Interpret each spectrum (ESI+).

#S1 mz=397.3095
S (>30%) | 397.3100 [C27H41O2+ (precursor)],255.2110 [C19H27+]
M (5-30%) | 95.0861 [C7H11+],147.1170 [C11H15+],161.1326 [C12H17+],159.1170 [C12H15+],107.0861 [C8H11+],213.1640 [C16H21+],201.1640 [C15H21+],121.1015,135.1171 [C10H15+],145.1014 [C11H13+],109.1017 [C8H13+],81.0706 [C6H9+],133.1014 [C10H13+],105.0704 [C8H9+],187.1486 [C14H19+],119.0859 [C9H11+],97.1018 [C7H13+],215.1794 [C16H23+],241.1953 [C18H25+],93.0705 [C7H9+],141.0911 [C8H13O2+],173.1327 [C13H17+],254.2028 [C19H26+•],131.0859 [C10H11+],379.2969,227.1792 [C17H23+],175.1483 [C13H19+],257.2267 [C19H29+],149.1326 [C11H17+],199.1486 [C15H19+],209.1537 [C13H21O2+],189.1642 [C14H21+],203.1798 [C15H23+],315.2316 [C21H31O2+]
-> The ion is C27H41O2+. Class: Steroids and steroid derivatives. (p = 1.00). Retention 453 s.

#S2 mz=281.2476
S (>30%) | 97.1017 [C7H13+],83.0862 [C6H11+],95.0861 [C7H11+],81.0706 [C6H9+],281.2475 [C18H33O2+ (precursor)],109.1016 [C8H13+],263.2369 [C18H31O+],245.2265 [C18H29+],121.1015,135.1171 [C10H15+],111.1172 [C8H15+],133.1014 [C10H13+],147.1170 [C11H15+],149.1327 [C11H17+],93.0705 [C7H9+],107.0860 [C8H11+]
M (5-30%) | 123.1171 [C9H15+],161.1327,119.0859 [C9H11+],163.1483 [C12H19+],175.1483,165.1275 [C11H17O+],105.0702 [C8H9+],151.1119 [C10H15O+],189.1640,79.0549 [C6H7+],97.0654 [C6H9O+],91.0547 [C7H7+],137.0963 [C9H13O+],137.1328 [C10H17+],111.0809 [C7H11O+],179.1434 [C12H19O+],99.0809 [C6H11O+],125.0964 [C8H13O+],139.1118 [C9H15O+],221.2271 [C16H29+]
-> The ion is C18H33O2+. Class: Fatty Acyls. (p = 1.00). Retention 454 s.

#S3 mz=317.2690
S (>30%) | 97.1017 [C7H13+],83.0861 [C6H11+],263.2369 [C18H31O+],95.0861 [C7H11+],81.0705 [C6H9+],245.2264 [C18H29+],281.2475 [C18H33O2+],109.1016 [C8H13+],111.1172 [C8H15+],121.1015,149.1326 [C11H17+],135.1170 [C10H15+],133.1013 [C10H13+]
M (5-30%) | 147.1169 [C11H15+],161.1326 [C12H17+],163.1482 [C12H19+],123.1171 [C9H15+],107.0860 [C8H11+],175.1482,93.0704 [C7H9+],119.0858 [C9H11+],189.1639,165.1275 [C11H17O+],179.1432,151.1118 [C10H15O+],125.1327 [C9H17+],97.0653 [C6H9O+],105.0703 [C8H9+],137.1326 [C10H17+],193.1589,139.1119 [C9H15O+],167.1431 [C11H19O+],137.0962 [C9H13O+],111.0808 [C7H11O+],125.0964 [C8H13O+],181.1587
-> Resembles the [M+H]+ spectrum of 8-hydroxy-8-(3-octyloxiran-2-yl)octanoic acid (CCCCCCCCC1OC1C(O)CCCCCCC(=O)O, m/z 315.2530); the precursor differs by +H2. Likely C18H36O4, observed as [M+H]+. Reads as two more hydrogens (a reduced form). The link is tentative. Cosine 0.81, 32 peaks. Retention 454 s.

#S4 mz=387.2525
S (>30%) | 369.2428 [C24H33O3+],311.2006 [C21H27O2+]
M (5-30%) | 155.0857 [C12H11+],95.0861 [C7H11+],351.2320 [C24H31O2+],173.0963 [C12H13O+],183.1170 [C14H15+],109.1017 [C8H13+],81.0706 [C6H9+],333.2189,210.1404,197.1328 [C15H17+],209.1330 [C16H17+],97.0654,293.1899 [C21H25O+],107.0860 [C8H11+],157.1013 [C12H13+],169.1013 [C13H13+],105.0704 [C8H9+]
W (<5%) | 145.1013 [C11H13+],211.1489 [C16H19+],147.1169 [C11H15+],83.0862,93.0704 [C7H9+],121.1015,119.0858 [C9H11+],133.1014 [C10H13+],123.1171,275.1793 [C21H23+],195.1175 [C15H15+],271.2088,171.1166 [C13H15+],223.1484 [C17H19+],110.1051,131.0860 [C10H11+],227.1439 [C16H19O+]
-> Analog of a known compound (CC(CCC(=O)O)C1CCC2C3C(=O)CC4CC(=O)CCC4(C)C3CCC12C); mass difference -2.0157, -H2. Formula C24H34O4, [M+H]+. The scaffold is a hypothesis. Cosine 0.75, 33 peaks. Retention 456 s.

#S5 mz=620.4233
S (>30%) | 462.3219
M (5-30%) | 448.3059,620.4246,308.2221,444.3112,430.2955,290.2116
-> No annotation. Retention 458 s.

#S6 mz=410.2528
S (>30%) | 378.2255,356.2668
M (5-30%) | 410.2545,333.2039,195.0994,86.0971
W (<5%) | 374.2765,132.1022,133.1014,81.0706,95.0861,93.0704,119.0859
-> Not annotated. Retention 459 s.

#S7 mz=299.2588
S (>30%) | 97.1017 [C7H13+],83.0862 [C6H11+],95.0861 [C7H11+],81.0706 [C6H9+],109.1016 [C8H13+],121.1015,111.1172 [C8H15+],263.2371 [C18H31O+],245.2265 [C18H29+],135.1170 [C10H15+],133.1014 [C10H13+]
M (5-30%) | 149.1327 [C11H17+],107.0860 [C8H11+],147.1170 [C11H15+],161.1326 [C12H17+],123.1171 [C9H15+],93.0705 [C7H9+],163.1483 [C12H19+],119.0859 [C9H11+],175.1483,281.2486 [C18H33O2+],97.0654 [C6H9O+],105.0703 [C8H9+],189.1639,151.1119 [C10H15O+],165.1276,125.1327 [C9H17+],91.0548 [C7H7+],111.0808 [C7H11O+],79.0549 [C6H7+],137.0963 [C9H13O+],179.1433,137.1326 [C10H17+],125.0964 [C8H13O+],193.1589,153.1275 [C10H17O+]
-> The ion is C18H35O3+. (p = 1.00). Retention 460 s.

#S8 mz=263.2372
S (>30%) | 263.2365 [C18H31O+ (precursor)],95.0861 [C7H11+],81.0706 [C6H9+],245.2268 [C18H29+],109.1016 [C8H13+],121.1015
M (5-30%) | 135.1171 [C10H15+],93.0705 [C7H9+],149.1327 [C11H17+],133.1015 [C10H13+],119.0862 [C9H11+],107.0860 [C8H11+],123.1172 [C9H15+],163.1485 [C12H19+],147.1171 [C11H15+],83.0862 [C6H11+],79.0550 [C6H7+],161.1329 [C12H17+],175.1486 [C13H19+],144.0448,97.1017 [C7H13+],105.0703 [C8H9+],91.0546 [C7H7+],137.1325 [C10H17+],131.0854 [C10H11+],245.1537,163.1115 [C11H15O+],107.0494 [C7H7O+],181.1580,203.1789 [C15H23+],149.0961 [C10H13O+],137.0961 [C9H13O+],189.1635 [C14H21+],217.1588,123.0804 [C8H11O+]
W (<5%) | 145.1010
-> The ion is C18H31O+. Class: Fatty Acyls. (p = 1.00). Retention 461 s.

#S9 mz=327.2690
S (>30%) | 327.2685 [C23H35O+ (precursor)],309.2579 [C23H33+],161.1327 [C12H17+]
M (5-30%) | 147.1170 [C11H15+],201.1640 [C15H21+],215.1796 [C16H23+],149.1326 [C11H17+],107.0860 [C8H11+],133.1015 [C10H13+],199.1483 [C15H19+],105.0704 [C8H9+],175.1484 [C13H19+],95.0861 [C7H11+],163.1483 [C12H19+],121.1016,213.1640 [C16H21+],119.0859 [C9H11+],109.1016 [C8H13+],159.1170 [C12H15+],81.0706 [C6H9+],227.1794 [C17H23+],93.0705 [C7H9+]
W (<5%) | 291.1953,145.1011 [C11H13+],135.1169 [C10H15+],187.1484 [C14H19+],131.0859 [C10H11+],91.0550 [C7H7+],273.1851,185.1328 [C14H17+],173.1326 [C13H17+],83.0862 [C6H11+],123.1171 [C9H15+],189.1641 [C14H21+],177.1639 [C13H21+],157.1011 [C12H13+]
-> The ion is C23H35O+. Class: Steroids and steroid derivatives. (p = 1.00). Retention 463 s.

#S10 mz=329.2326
S (>30%) | 293.2108 [C18H29O3+],275.2004 [C18H27O2+]
M (5-30%) | 81.0704 [C6H9+],95.0859 [C7H11+],109.1015 [C8H13+],121.1014,133.1012 [C10H13+],257.1897 [C18H25O+],93.0703 [C7H9+],147.1168 [C11H15+],145.1011 [C11H13+],311.2212 [C18H31O4+],239.1792 [C18H23+],131.0856 [C10H11+],107.0858 [C8H11+],149.0961 [C10H13O+],159.1167 [C12H15+],153.0909 [C9H13O2+],119.0857 [C9H11+],167.1066 [C10H15O2+],135.1168 [C10H15+],265.2159 [C17H29O2+],91.0547 [C7H7+],173.1172 [C9H17O3+],173.1327 [C13H17+],163.1116 [C11H15O+],105.0702 [C8H9+],177.1273 [C12H17O+],247.2054 [C17H27O+],79.0548 [C6H7+],229.1949 [C17H25+],171.1165 [C13H15+],161.1324 [C12H17+],97.1016 [C7H13+],83.0860 [C6H11+],157.1011 [C12H13+]
-> The ion is C18H33O5+. Class: Fatty Acyls. (p = 1.00). Retention 464 s.

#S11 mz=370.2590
S (>30%) | 370.2589 [C20H36NO5+ (precursor)]
M (5-30%) | 275.2006 [C18H27O2+],328.2483 [C18H34NO4+],163.1118 [C11H15O+],154.1227 [C9H16NO+],172.1333 [C9H18NO2+],149.0962 [C10H13O+],292.2271 [C18H30NO2+]
W (<5%) | 81.0705 [C6H9+],95.0860 [C7H11+],293.2109 [C18H29O3+],133.1013 [C10H13+],145.1013 [C11H13+],257.1900 [C18H25O+],147.1169 [C11H15+],310.2375 [C18H32NO3+],159.1169 [C12H15+],352.2483 [C20H34NO4+],239.1794 [C18H23+],109.1015 [C8H13+],121.1014,119.0858 [C9H11+],91.0547 [C7H7+],173.1325 [C13H17+],131.0856 [C10H11+],107.0859 [C8H11+],93.0704 [C7H9+],105.0703 [C8H9+],135.1169 [C10H15+],177.1274 [C12H17O+],83.0862 [C6H11+],196.1333 [C11H18NO2+],137.0962 [C9H13O+],171.1166 [C13H15+],135.0807 [C9H11O+],334.2384 [C20H32NO3+]
-> The ion is C20H36NO5+. (p = 0.99). Retention 464 s.

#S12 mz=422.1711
S (>30%) | 263.0816 [C16H11N2O2+],309.0870 [C17H13N2O4+],422.1713 [C23H24N3O5+ (precursor)],281.0922 [C16H13N2O3+]
M (5-30%) | 376.1658 [C22H22N3O3+]
W (<5%) | 404.1608 [C23H22N3O4+],206.0838
-> Likely formula C23H23N3O5 ([M+H]+, ion C23H24N3O5+). (p = 0.88). Retention 465 s.
Chance of each structure for C23H23N3O5 [M+H]+: CC(C)CC(NC(=O)c1cc2c([nH]c3ccccc32)c(-c2ccc(CO)o2)n1)C(=O)O (in silico) 0.11; CCC(C)C(NC(=O)c1cc2c([nH]c3ccccc32)c(-c2ccc(CO)o2)n1)C(=O)O (in silico) 0.08; other 0.81

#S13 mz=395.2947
S (>30%) | 395.2944 [C27H39O2+ (precursor)],157.1013 [C12H13+],81.0705 [C6H9+]
M (5-30%) | 145.1013 [C11H13+],211.1483 [C16H19+],197.1326 [C15H17+],159.1169 [C12H15+],252.1873 [C19H24+•],95.0861 [C7H11+],225.1638 [C17H21+],143.0857 [C11H11+],171.1169 [C13H15+],97.1017 [C7H13+],253.1951 [C19H25+],183.1170 [C14H15+],109.1016 [C8H13+],105.0703 [C8H9+],131.0857 [C10H11+]
W (<5%) | 93.0704 [C7H9+],107.0860 [C8H11+],155.0856 [C12H11+],169.1013 [C13H13+],185.1326 [C14H17+],239.1796 [C18H23+],121.1015,199.1483 [C15H19+],133.1014 [C10H13+],119.0859 [C9H11+],147.1169 [C11H15+],79.0549 [C6H7+],213.1639 [C16H21+],173.1327 [C13H17+],251.1796 [C19H23+],315.2323 [C21H31O2+],377.2833 [C27H37O+],135.1169 [C10H15+]
-> The ion is C27H39O2+. Class: Steroids and steroid derivatives. (p = 1.00). Retention 467 s.

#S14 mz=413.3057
S (>30%) | 395.2947 [C27H39O2+],413.3078 [C27H41O3+ (precursor)],157.1013 [C12H13+],211.1482 [C16H19+],197.1326 [C15H17+]
M (5-30%) | 225.1639 [C17H21+],159.1169 [C12H15+],145.1013 [C11H13+],183.1170 [C14H15+],95.0861 [C7H11+],171.1169 [C13H15+],169.1012 [C13H13+],109.1016 [C8H13+],199.1481 [C15H19+],81.0705,253.1951 [C19H25+],97.1017,353.2473 [C24H33O2+],185.1326 [C14H17+],239.1795 [C18H23+],107.0859 [C8H11+],213.1638 [C16H21+],143.0857 [C11H11+],377.2836 [C27H37O+],155.0856 [C12H11+],119.0859 [C9H11+],133.1013 [C10H13+],131.0857 [C10H11+],121.1014,251.1795 [C19H23+],209.1331,223.1487,173.1325 [C13H17+],93.0704 [C7H9+],105.0704 [C8H9+],147.1169 [C11H15+]
-> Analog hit: trihydroxycholestanoic acid | CC(CCCC(C)C1CCC2C3C(O)CC4CC(O)CCC4(C)C3CC(O)C12C)C(=O)O | [M+H-2H2O]+ | delta -2.0157 | -H2. Ion formula C27H41O3+. The link is tentative. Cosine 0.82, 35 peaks. Retention 467 s.

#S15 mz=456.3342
S (>30%) | 456.3326 [C25H46NO6+ (precursor)],85.0291 [C4H5O2+]
M (5-30%) | 277.2163 [C18H29O2+],121.1016,135.1171 [C10H15+],379.2482 [C22H35O5+],81.0706 [C6H9+],95.0861 [C7H11+]
W (<5%) | 144.1020 [C7H14NO2+],107.0860 [C8H11+],93.0705 [C7H9+],149.1328 [C11H17+],361.2379 [C22H33O4+],109.1017 [C8H13+],133.1012 [C10H13+],79.0549 [C6H7+],147.1169 [C11H15+],161.1327 [C12H17+],405.1590,83.0862 [C6H11+],259.2058,263.0818,165.1276 [C11H17O+],151.1119 [C10H15O+],159.1167 [C12H15+],97.1018 [C7H13+],241.1950 [C18H25+],387.1484,149.0961 [C10H13O+],163.1116 [C11H15O+],145.1012 [C11H13+],119.0859 [C9H11+],433.1525,160.1335 [C8H18NO2+],377.1646,309.0869
-> CAR 18:2;O2, C25H45NO6, [M+H]+; acylcarnitine by its class-specific fragments. Retention 468 s.

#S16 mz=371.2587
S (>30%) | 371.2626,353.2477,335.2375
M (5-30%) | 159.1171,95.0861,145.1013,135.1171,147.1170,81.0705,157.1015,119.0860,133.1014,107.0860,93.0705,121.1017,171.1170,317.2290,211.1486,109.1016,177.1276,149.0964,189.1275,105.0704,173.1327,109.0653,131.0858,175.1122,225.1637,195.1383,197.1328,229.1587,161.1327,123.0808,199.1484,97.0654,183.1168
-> Unknown. Retention 469 s.

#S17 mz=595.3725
S (>30%) | 188.0708 [C11H10NO2+ (*C(Cc1c[nH]c2ccccc12)C(=O)O)],541.3427 [C35H45N2O3+],337.2528 [C24H33O+],205.0974 [C11H13N2O2+ (*NC(Cc1c[nH]c2ccccc12)C(=O)O)]
M (5-30%) | 319.2424 [C24H31+],159.0918 [C10H11N2+ tryptophan immonium],209.1326 [C16H17+],146.0602 [C9H8NO+],227.1436 [C16H19O+],213.1637 [C16H21+],283.1152,559.3535 [C35H47N2O4+],577.3494,227.1786,287.1389 [C16H19N2O3+ (*C(C)CCC(=O)NC(Cc1c[nH]c2ccccc12)C(=O)O)],295.2055 [C21H27O+]
W (<5%) | 255.1751 [C18H23O+],199.1486 [C15H19+],130.0652 [C9H8N+ indolylmethyl (quinolinium)],159.1168 [C12H15+],237.1637 [C18H21+],225.1639 [C17H21+],95.0861 [C7H11+],211.1486 [C16H19+],107.0860 [C8H11+],157.1012 [C12H13+],81.0706 [C6H9+],223.1481 [C17H19+],119.0859 [C9H11+],229.1587 [C16H21O+],495.3378 [C34H43N2O+],335.2181,131.0860,145.1009 [C11H13+],100.0762 [C5H10NO+],121.1016
-> [M+H]+ of Trp-CA (C35H50N2O6); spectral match. CC(CCC(=O)NC(Cc1c[nH]c2ccccc12)C(=O)O)C1CCC2C3C(O)CC4CC(O)CCC4(C)C3CC(O)C12C. Retention 470 s.

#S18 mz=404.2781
S (>30%) | 322.2530 [C23H32N+],386.2697 [C24H36NO3+],368.2589 [C24H34NO2+],261.1966
M (5-30%) | 350.2480 [C24H32NO+],145.1013 [C11H13+],340.2635 [C23H34NO+],342.2795 [C23H36NO+],147.1169 [C11H15+],159.1169 [C12H15+],81.0692 [C6H9+],277.2169 [C18H29O2+],199.1484 [C15H19+],95.0846,332.2378 [C24H30N+],107.0844,93.0690,360.2899 [C23H38NO2+],109.1000,121.0999,133.1014 [C10H13+],161.1325 [C12H17+],209.1326 [C16H17+],119.0843,252.1744,154.1594 [C10H20N+],103.0379,123.1156,294.2211 [C21H28N+],105.0688,185.1326 [C14H17+],131.0858 [C10H11+],148.1119 [C10H14N+],213.1642 [C16H21+],173.1160,197.1329 [C15H17+]
-> Likely formula C24H37NO4 ([M+H]+, ion C24H38NO4+). Class: Steroids and steroid derivatives. (p = 0.93). Retention 471 s.

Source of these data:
Sample origin: Mus musculus
Acquired on: Q Exactive
Study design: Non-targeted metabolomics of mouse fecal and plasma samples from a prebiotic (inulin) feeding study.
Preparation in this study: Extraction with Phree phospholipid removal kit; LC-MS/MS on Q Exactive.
Extract: Phree phospholipid removal kit
Treatment: inulin prebiotic
Material: feces
Study: Plasma and Fecal Samples
MassIVE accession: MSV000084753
